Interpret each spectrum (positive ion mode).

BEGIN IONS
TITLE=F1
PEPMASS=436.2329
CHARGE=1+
69.0343 5 C4H5O+
69.1003 2
70.0659 6 C4H8N+
110.0970 3 C7H12N+
182.1174 3 C10H16NO2+
184.1333 6 C10H18NO2+
236.1644 3 C14H22NO2+
246.1490 10 C15H20NO2+
247.0963 8 C14H15O4+
249.1121 5 C14H17O4+
320.1856 12 C18H26NO4+
344.1853 11 C20H26NO4+ (C3H8O3 lost)
418.2223 21 C23H32NO6+ (H2O lost)
436.2328 100 precursor
END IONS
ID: C23H34NO7+; most likely C23H33NO7 as [M+H]+. No structure assigned. (p = 0.97). CE 27.5.
Chance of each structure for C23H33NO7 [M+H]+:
  protostemodiol, COc1c(C(=O)C(C)C2C(O)CCCN3C(C4CC(C)C(=O)O4)CCC23)oc(O)c1C, p=10%
  something else, p=90%

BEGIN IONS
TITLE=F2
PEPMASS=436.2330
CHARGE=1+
69.0344 2 C4H5O+
95.0862 3 C7H11+
111.0808 8 C7H11O+
122.0967 5 C8H12N+
129.0547 3 C6H9O3+
136.1123 6 C9H14N+
150.0914 4 C9H12NO+
164.1436 4 C11H18N+
168.1017 3 C9H14NO2+
182.1176 12 C10H16NO2+
234.1487 3 C14H20NO2+
308.1856 17 C17H26NO4+
418.2226 10 C23H32NO6+ (H2O lost)
436.2331 100 precursor
END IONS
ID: C23H34NO7+; most likely C23H33NO7 as [M+H]+. No structure assigned. (p = 0.98). CE 27.5.
Chance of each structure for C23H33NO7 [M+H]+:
  protostemodiol, COc1c(C(=O)C(C)C2C(O)CCCN3C(C4CC(C)C(=O)O4)CCC23)oc(O)c1C, p=29%
  something else, p=71%

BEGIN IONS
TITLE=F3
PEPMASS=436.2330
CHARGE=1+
69.0343 4 C4H5O+
70.0659 6 C4H8N+
110.0967 3 C7H12N+
146.0602 3 C9H8NO+
182.1179 3 C10H16NO2+
184.1333 6 C10H18NO2+
236.1648 3 C14H22NO2+
246.1488 9 C15H20NO2+
247.0966 7 C14H15O4+
249.1122 6 C14H17O4+
320.1855 12 C18H26NO4+
344.1859 11 C20H26NO4+ (C3H8O3 lost)
418.2224 22 C23H32NO6+ (H2O lost)
436.2328 100 precursor
END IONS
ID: C23H34NO7+; most likely C23H33NO7 as [M+H]+. No structure assigned. (p = 0.98). CE 27.5.
Chance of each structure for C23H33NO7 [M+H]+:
  protostemodiol, COc1c(C(=O)C(C)C2C(O)CCCN3C(C4CC(C)C(=O)O4)CCC23)oc(O)c1C, p=10%
  something else, p=90%

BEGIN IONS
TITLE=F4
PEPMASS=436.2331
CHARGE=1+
69.0343 2 C4H5O+
70.0660 3 C4H8N+
95.0861 3 C7H11+
111.0809 8 C7H11O+
122.0967 5 C8H12N+
136.1122 6 C9H14N+
150.0913 4 C9H12NO+
164.1437 4 C11H18N+
168.1021 3 C9H14NO2+
182.1176 11 C10H16NO2+
234.1490 3 C14H20NO2+
308.1855 16 C17H26NO4+
418.2217 8 C23H32NO6+ (H2O lost)
436.2331 100 precursor
END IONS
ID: C23H34NO7+; most likely C23H33NO7 as [M+H]+. No structure assigned. (p = 0.98). CE 27.5.
Chance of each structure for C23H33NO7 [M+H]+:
  protostemodiol, COc1c(C(=O)C(C)C2C(O)CCCN3C(C4CC(C)C(=O)O4)CCC23)oc(O)c1C, p=29%
  something else, p=71%

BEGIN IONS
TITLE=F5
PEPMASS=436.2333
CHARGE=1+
69.0343 5 C4H5O+
70.0659 6 C4H8N+
84.0813 2 C5H10N+
110.0973 3 C7H12N+
184.1335 6 C10H18NO2+
236.1643 4 C14H22NO2+
246.1490 8 C15H20NO2+
247.0966 5 C14H15O4+
249.1124 6 C14H17O4+
320.1857 11 C18H26NO4+
344.1859 9 C20H26NO4+ (C3H8O3 lost)
360.1804 3 C20H26NO5+ (C3H8O2 lost)
418.2226 18 C23H32NO6+ (H2O lost)
436.2332 100 precursor
END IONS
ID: C23H34NO7+; most likely C23H33NO7 as [M+H]+. No structure assigned. (p = 0.98). CE 27.5.
Chance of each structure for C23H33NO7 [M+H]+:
  protostemodiol, COc1c(C(=O)C(C)C2C(O)CCCN3C(C4CC(C)C(=O)O4)CCC23)oc(O)c1C, p=10%
  something else, p=90%

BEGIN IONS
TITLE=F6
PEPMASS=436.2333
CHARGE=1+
69.0344 4 C4H5O+
70.0660 7 C4H8N+
84.0815 3 C5H10N+
122.0967 6 C8H12N+
150.0914 5 C9H12NO+
168.1020 9 C9H14NO2+
184.1335 6 C10H18NO2+
246.1489 8 C15H20NO2+
247.0969 8 C14H15O4+
249.1124 6 C14H17O4+
320.1855 10 C18H26NO4+
344.1857 10 C20H26NO4+ (C3H8O3 lost)
418.2229 21 C23H32NO6+ (H2O lost)
436.2333 100 precursor
END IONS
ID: C23H34NO7+; most likely C23H33NO7 as [M+H]+. No structure assigned. (p = 0.98). CE 27.5.
Chance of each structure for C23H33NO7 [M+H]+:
  protostemodiol, COc1c(C(=O)C(C)C2C(O)CCCN3C(C4CC(C)C(=O)O4)CCC23)oc(O)c1C, p=10%
  something else, p=90%

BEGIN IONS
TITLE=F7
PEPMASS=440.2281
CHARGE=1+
69.0707 4
79.0549 3
80.0502 28 C5H6N+
85.0291 2
96.0813 3
97.0653 3
112.1126 6 C7H14N+
122.0967 28 C8H12N+
140.1070 70 C8H14NO+
158.1176 100 C8H16NO2+
159.1212 2
199.1331 3
422.2173 7 C22H32NO7+ (H2O lost)
440.2278 38 precursor
END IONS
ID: Composition C22H34NO8+; not identified further. (p = 0.97). CE 27.5.

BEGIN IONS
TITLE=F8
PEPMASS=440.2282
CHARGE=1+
69.0342 3 C4H5O+
71.0499 5 C4H7O+
136.1121 5 C9H14N+
152.1071 8 C9H14NO+
164.1434 4 C11H18N+
182.1179 4 C10H16NO2+
236.1644 4 C14H22NO2+
252.1598 5 C14H22NO3+
278.1749 3 C16H24NO3+
351.2040 6 C19H29NO5+•
352.2118 32 C19H30NO5+ (C3H4O3 lost)
394.2215 4 C21H32NO6+ (CH2O2 lost)
422.2174 4 C22H32NO7+ (H2O lost)
440.2280 100 precursor
END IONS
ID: Composition C22H34NO8+; not identified further. (p = 0.98). CE 27.5.

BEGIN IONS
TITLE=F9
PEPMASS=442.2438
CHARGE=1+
70.0658 5 C4H8N+
71.0499 3 C4H7O+
80.0501 8 C5H6N+
81.0707 4 C6H9+
95.0496 6 C6H7O+
109.0652 4 C7H9O+
137.0598 5 C8H9O2+
138.0915 7 C8H12NO+
184.0970 6 C9H14NO3+
280.1908 14 C16H26NO3+
378.2276 6 C21H32NO5+ (CH2O2 + H2O lost)
396.2378 3 C21H34NO6+ (CH2O2 lost)
424.2332 23 C22H34NO7+ (H2O lost)
442.2436 100 precursor
END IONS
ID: C22H36NO8+; most likely C22H35NO8 as [M+H]+. No structure assigned. (p = 0.92). CE 27.5.

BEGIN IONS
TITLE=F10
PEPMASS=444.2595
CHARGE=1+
71.0500 5 C4H7O+
80.0502 14 C5H6N+
95.0497 10 C6H7O+
96.0812 3 C6H10N+
99.0447 4 C5H7O2+
138.0912 8 C8H12NO+
156.1021 4 C8H14NO2+
184.0971 9 C9H14NO3+
340.2125 4 C18H30NO5+
380.2430 13 C21H34NO5+ (CH2O2 + H2O lost)
398.2532 5 C21H36NO6+ (CH2O2 lost)
408.2371 5 C22H34NO6+ (2 H2O lost)
426.2487 24 C22H36NO7+ (H2O lost)
444.2594 100 precursor
END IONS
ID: C22H38NO8+; most likely C22H37NO8 as [M+H]+. No structure assigned. (p = 0.91). CE 27.5.

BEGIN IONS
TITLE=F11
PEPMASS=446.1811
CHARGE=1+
69.0343 12 C4H5O+
99.0444 9 C5H7O2+
183.0655 12 C9H11O4+
306.1324 17
314.1381 8 C18H20NO4+
332.1506 10 C18H22NO5+
344.1487 12 C19H22NO5+
358.1294 10 C19H20NO6+ (C4H8O2 lost)
370.1645 21 C21H24NO5+ (C2H4O3 lost)
372.1800 15 C21H26NO5+ (C2H2O3 lost)
400.1761 30 C22H26NO6+ (CH2O2 lost)
418.1866 49 C22H28NO7+ (CO lost)
428.1707 70 C23H26NO7+ (H2O lost)
446.1801 100 precursor
END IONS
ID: Composition C23H28NO8+; not identified further. (p = 1.00). CE 27.5.

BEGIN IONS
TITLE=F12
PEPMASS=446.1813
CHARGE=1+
69.0343 10 C4H5O+
84.0814 5 C5H10N+
96.0813 10 C6H10N+
139.1358 5
238.1224 5 C16H16NO+
254.1177 5 C16H16NO2+
260.1281 5 C15H18NO3+
277.2039 9
296.1281 5 C18H18NO3+
314.1386 15 C18H20NO4+
400.1755 20 C22H26NO6+ (CH2O2 lost)
410.1587 5 C23H24NO6+ (2 H2O lost)
428.1703 18 C23H26NO7+ (H2O lost)
446.1798 100 precursor
END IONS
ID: C23H28NO8+; most likely C23H27NO8 as [M+H]+. No structure assigned. (p = 0.84). CE 27.5.

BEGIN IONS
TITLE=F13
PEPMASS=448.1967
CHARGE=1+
71.0500 9 C4H7O+
148.1119 7 C10H14N+
150.0915 7 C9H12NO+
155.0338 20 C7H7O4+
228.1379 7 C15H18NO+
276.1587 9 C16H22NO3+
294.1708 8 C16H24NO4+
332.1493 24 C18H22NO5+
386.1969 9 C22H28NO5+ (CH2O3 lost)
402.1908 30 C22H28NO6+ (CH2O2 lost)
414.1917 12
430.1807 7
431.1929 8 C23H29NO7+•
448.1950 100 precursor
END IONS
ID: Composition C23H30NO8+; not identified further. (p = 0.99). CE 27.5.

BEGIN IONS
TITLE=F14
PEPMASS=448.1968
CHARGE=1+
69.0343 3 C4H5O+
95.0498 3 C6H7O+
133.0887 16 C9H11N+•
137.0598 16 C8H9O2+
156.1020 4 C8H14NO2+
179.0704 4 C10H11O3+
180.1021 3 C10H14NO2+
205.1098 9 C12H15NO2+•
206.1178 8 C12H16NO2+
342.1693 3 C20H24NO4+
397.1526 4 C22H23NO6+•
412.1753 14 C23H26NO6+ (2 H2O lost)
430.1861 5 C23H28NO7+ (H2O lost)
448.1959 100 precursor
END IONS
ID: C23H30NO8+; most likely C23H29NO8 as [M+H]+. No structure assigned. (p = 0.75). CE 27.5.

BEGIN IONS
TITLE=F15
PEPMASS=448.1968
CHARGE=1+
69.0343 2 C4H5O+
91.0549 3 C7H7+
133.0888 15 C9H11N+•
179.0704 3 C10H11O3+
180.1022 2 C10H14NO2+
205.1097 7 C12H15NO2+•
206.1176 7 C12H16NO2+
207.0651 4 C11H11O4+
287.0550 16 C15H11O6+
342.1705 3 C20H24NO4+
397.1528 4 C22H23NO6+•
412.1754 10 C23H26NO6+ (2 H2O lost)
430.1860 5 C23H28NO7+ (H2O lost)
448.1962 100 precursor
END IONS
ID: C23H30NO8+; most likely C23H29NO8 as [M+H]+. No structure assigned. (p = 0.75). CE 27.5.

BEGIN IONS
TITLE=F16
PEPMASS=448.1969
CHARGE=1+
83.0134 13 C4H3O2+
146.0966 13 C10H12N+
158.0965 12 C11H12N+
172.1121 9 C12H14N+
185.1198 8 C13H15N+•
186.1278 21 C13H16N+
202.1226 10 C13H16NO+
214.1586 13 C15H20N+
218.1176 11 C13H16NO2+
258.1492 8 C16H20NO2+
384.1803 19 C22H26NO5+ (CH2O2 + H2O lost)
386.1956 11 C22H28NO5+ (CH2O3 lost)
430.1860 29 C23H28NO7+ (H2O lost)
448.1956 100 precursor
END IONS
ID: C23H30NO8+; most likely C23H29NO8 as [M+H]+. No structure assigned. (p = 0.91). CE 27.5.
Chance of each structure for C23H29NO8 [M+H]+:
  COC1=C(C)C(=O)OC1(O)C1(O)OC23OC4CC(C2C1C)N1CCC3C41C=CC=CCO (in silico), p=13%
  something else, p=87%

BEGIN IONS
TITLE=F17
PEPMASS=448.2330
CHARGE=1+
69.0343 9 C4H5O+
69.0999 3
94.0656 3 C6H8N+
122.0968 4 C8H12N+
134.0965 8 C9H12N+
146.0964 4 C10H12N+
222.1487 8 C13H20NO2+
249.1123 4 C14H17O4+
284.1283 6 C17H18NO3+
287.0549 10
372.1811 9 C21H26NO5+ (C3H8O2 lost)
416.2076 7 C23H30NO6+ (CH4O lost)
430.2232 16 C24H32NO6+ (H2O lost)
448.2336 100 precursor
END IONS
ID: C24H34NO7+; most likely C24H33NO7 as [M+H]+. No structure assigned. (p = 0.96). CE 27.5.

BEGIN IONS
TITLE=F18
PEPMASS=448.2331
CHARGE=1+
162.1278 11 C11H16N+
174.1277 8 C12H16N+
176.1072 5 C11H14NO+
190.1228 11 C12H16NO+
200.1073 5 C13H14NO+
242.1543 4 C16H20NO+
270.1492 5 C17H20NO2+
288.1585 4 C17H22NO3+
302.1754 5 C18H24NO3+
342.1699 25 C20H24NO4+
398.1949 4
416.2066 52 C23H30NO6+ (CH4O lost)
430.2223 24 C24H32NO6+ (H2O lost)
448.2329 100 precursor
END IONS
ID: C24H34NO7+; most likely C24H33NO7 as [M+H]+. No structure assigned. (p = 0.95). CE 27.5.

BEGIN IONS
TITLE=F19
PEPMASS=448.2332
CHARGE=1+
70.0659 4 C4H8N+
162.1278 12 C11H16N+
174.1277 9 C12H16N+
176.1070 6 C11H14NO+
190.1225 9 C12H16NO+
200.1067 6 C13H14NO+
242.1543 5 C16H20NO+
270.1488 5 C17H20NO2+
302.1750 4 C18H24NO3+
342.1698 30 C20H24NO4+
398.1967 5 C23H28NO5+ (CH6O2 lost)
416.2067 56 C23H30NO6+ (CH4O lost)
430.2243 25
448.2347 100 precursor
END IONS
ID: C24H34NO7+; most likely C24H33NO7 as [M+H]+. No structure assigned. (p = 0.95). CE 27.5.

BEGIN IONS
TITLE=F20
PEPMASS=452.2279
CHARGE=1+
71.0499 6 C4H7O+
80.0502 24 C5H6N+
95.0497 86 C6H7O+
120.0811 6 C8H10N+
133.1013 5 C10H13+
138.0915 53 C8H12NO+
148.0758 13 C9H10NO+
156.1021 100 C8H14NO2+
166.0864 16 C9H12NO2+
184.0970 50 C9H14NO3+
237.1852 12 C15H25O2+
251.1283 6 C14H19O4+
434.2178 13 C23H32NO7+ (H2O lost)
452.2267 34 precursor
END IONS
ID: Tentative composition C23H34NO8+. (p = 0.77). CE 27.5.

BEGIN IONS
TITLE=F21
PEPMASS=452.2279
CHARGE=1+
69.0342 3 C4H5O+
70.0659 3 C4H8N+
111.0809 3 C7H11O+
162.1281 3 C11H16N+
182.1176 4 C10H16NO2+
183.0651 4 C9H11O4+
184.1333 3 C10H18NO2+
236.1645 5 C14H22NO2+
247.0967 6 C14H15O4+
336.1815 3 C18H26NO5+
360.1809 8 C20H26NO5+ (C3H8O3 lost)
416.2057 2 C23H30NO6+ (2 H2O lost)
434.2174 17 C23H32NO7+ (H2O lost)
452.2278 100 precursor
END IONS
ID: Composition C23H34NO8+; not identified further. (p = 1.00). CE 27.5.

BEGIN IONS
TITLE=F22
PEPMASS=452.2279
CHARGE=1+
69.0342 3 C4H5O+
70.0659 3 C4H8N+
80.0501 2 C5H6N+
95.0496 3 C6H7O+
162.1280 4 C11H16N+
182.1178 5 C10H16NO2+
184.1330 3 C10H18NO2+
200.1283 3 C10H18NO3+
236.1641 5 C14H22NO2+
247.0964 11 C14H15O4+
336.1801 4 C18H26NO5+
360.1802 5 C20H26NO5+ (C3H8O3 lost)
434.2175 14 C23H32NO7+ (H2O lost)
452.2276 100 precursor
END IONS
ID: Composition C23H34NO8+; not identified further. (p = 1.00). CE 27.5.

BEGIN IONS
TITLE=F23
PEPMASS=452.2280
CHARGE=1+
71.0500 3 C4H7O+
83.0134 3 C4H3O2+
111.0808 5 C7H11O+
122.0967 3 C8H12N+
136.1122 4 C9H14N+
150.0915 3 C9H12NO+
164.1434 9 C11H18N+
168.1021 2 C9H14NO2+
182.1176 9 C10H16NO2+
234.1487 2 C14H20NO2+
236.1638 3 C14H22NO2+
308.1852 5 C17H26NO4+
434.2171 10 C23H32NO7+ (H2O lost)
452.2277 100 precursor
END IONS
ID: Composition C23H34NO8+; not identified further. (p = 1.00). CE 27.5.

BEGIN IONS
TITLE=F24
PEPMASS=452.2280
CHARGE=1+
71.0499 4 C4H7O+
83.0133 3 C4H3O2+
84.0814 3 C5H10N+
111.0809 5 C7H11O+
122.0967 4 C8H12N+
136.1123 4 C9H14N+
150.0915 3 C9H12NO+
164.1434 10 C11H18N+
168.1022 3 C9H14NO2+
182.1177 10 C10H16NO2+
234.1484 3 C14H20NO2+
308.1853 6 C17H26NO4+
434.2179 11 C23H32NO7+ (H2O lost)
452.2281 100 precursor
END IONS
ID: C23H34NO8+; most likely C23H33NO8 as [M+H]+. No structure assigned. (p = 0.96). CE 27.5.

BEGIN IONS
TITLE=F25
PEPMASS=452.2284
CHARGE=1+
69.0344 8 C4H5O+
93.0706 5 C7H9+
105.0703 21 C8H9+
111.0811 5 C7H11O+
121.0651 22 C8H9O+
135.0806 88 C9H11O+
136.1125 5 C9H14N+
164.1439 7 C11H18N+
165.0912 33 C10H13O2+
182.1182 8 C10H16NO2+
273.1484 62 C17H21O3+
308.1856 5 C17H26NO4+
434.2126 10
452.2285 100 precursor
END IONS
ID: Composition C23H34NO8+; not identified further. (p = 0.96). CE 27.5.

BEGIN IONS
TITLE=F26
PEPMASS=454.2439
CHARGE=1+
55.0552 5 C4H7+
69.0344 6 C4H5O+
93.0705 9 C7H9+
97.0289 7 C5H5O2+
111.0445 23 C6H7O2+
111.0810 7 C7H11O+
121.0651 11 C8H9O+
139.0753 7 C8H11O2+
149.0962 26 C10H13O+
177.0910 6 C11H13O2+
195.1017 30 C11H15O3+
222.1127 6 C12H16NO3+
410.2170 11 C21H32NO7+ (C2H4O lost)
454.2439 100 precursor
END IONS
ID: Tentative composition C23H36NO8+. (p = 0.69). CE 27.5.

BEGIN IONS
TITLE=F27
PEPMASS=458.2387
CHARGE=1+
70.0660 4 C4H8N+
85.0654 7 C5H9O+
111.0808 4 C7H11O+
136.1122 5 C9H14N+
152.1069 10 C9H14NO+
154.1227 4 C9H16NO+
164.1439 3 C11H18N+
182.1177 3 C10H16NO2+
252.1592 8 C14H22NO3+
352.2117 10 C19H30NO5+
369.2149 8 C19H31NO6+•
370.2225 33 C19H32NO6+ (C3H4O3 lost)
412.2340 3 C21H34NO7+ (CH2O2 lost)
458.2387 100 precursor
END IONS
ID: Composition C22H36NO9+; not identified further. (p = 0.98). CE 27.5.

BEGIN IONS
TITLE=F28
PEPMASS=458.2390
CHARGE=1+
55.0551 6 C4H7+
69.0707 10 C5H9+
81.0706 5 C6H9+
85.0290 14 C4H5O2+
91.0549 11 C7H7+
95.0861 8 C7H11+
105.0703 24 C8H9+
107.0860 17 C8H11+
115.0395 6 C5H7O3+
119.0858 100 C9H11+
127.0392 8 C6H7O3+
133.1013 29 C10H13+
145.0497 7 C6H9O4+
175.1482 85 C13H19+
END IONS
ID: C22H36NO9+; most likely C22H32O9 as [M+NH4]+. No structure assigned. (p = 0.94). CE 27.5.

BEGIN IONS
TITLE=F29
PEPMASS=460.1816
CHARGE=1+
91.0548 5 C7H7+
115.0545 2
117.0701 4
121.0650 27 C8H9O+
146.0727 6
147.0805 4 C10H11O+
149.0962 4 C10H13O+
162.0676 5
177.0910 100 C11H13O2+
178.0942 3
END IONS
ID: Level 4: C20H26O11 | [M+NH4]+. CE 27.5.

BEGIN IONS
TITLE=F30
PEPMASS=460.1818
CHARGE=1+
69.0343 25 C4H5O+
81.0342 27 C5H5O+
85.0290 70 C4H5O2+
87.0083 28 C3H3O3+
97.0289 27 C5H5O2+
99.0445 12 C5H7O2+
105.0187 28 C3H5O4+
109.0288 29 C6H5O2+
127.0391 52 C6H7O3+
145.0496 23 C6H9O4+
154.0624 26 C8H10O3+•
159.0288 17 C6H7O5+
163.0754 26 C10H11O2+
195.1016 100 C11H15O3+
END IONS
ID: C20H30NO11+; most likely C20H26O11 as [M+NH4]+. No structure assigned. (p = 1.00). CE 27.5.
Chance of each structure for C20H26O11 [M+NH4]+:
  C=CCc1cc(OC)c(OC2OC(COC(=O)CC(=O)O)C(O)C(O)C2O)c(OC)c1 (in silico), p=11%
  something else, p=89%

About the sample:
Study organism: Stemona japonica
MS platform: Q Exactive
Title: Reference metabolome of Stemona japonica, several tissues, redundant spectra removed
